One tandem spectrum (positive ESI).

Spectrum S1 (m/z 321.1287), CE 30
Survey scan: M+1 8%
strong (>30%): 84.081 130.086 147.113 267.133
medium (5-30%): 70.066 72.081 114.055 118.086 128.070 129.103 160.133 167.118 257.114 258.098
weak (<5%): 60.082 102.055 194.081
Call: Tentative composition C12H21N2O8+. Confidence 0.80. RT 2.0 min.
Peak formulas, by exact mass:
m/z 60.082 C3H10N+
m/z 70.066 C4H8N+
m/z 72.081 C4H10N+
m/z 84.081 C5H10N+
m/z 102.055 C4H8NO2+
m/z 114.055 C5H8NO2+
m/z 118.086 C5H12NO2+
m/z 128.070 C6H10NO2+
m/z 129.103 C6H13N2O+
m/z 130.086 C6H12NO2+
m/z 147.113 C6H15N2O2+
m/z 160.133 C8H18NO2+
m/z 167.118 C9H15N2O+
m/z 257.114 C11H17N2O5+ (loss of CH2O2 + H2O)
m/z 258.098 C11H16NO6+ (loss of CH5NO2)

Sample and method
Source: Mus musculus
Acquired on: Thermo Q Exactive Orbitrap
Method: positive mode
Time: day 21 after surgery
Strain: C57BL/6
Treatment: sham surgery
Material: kidney
Study: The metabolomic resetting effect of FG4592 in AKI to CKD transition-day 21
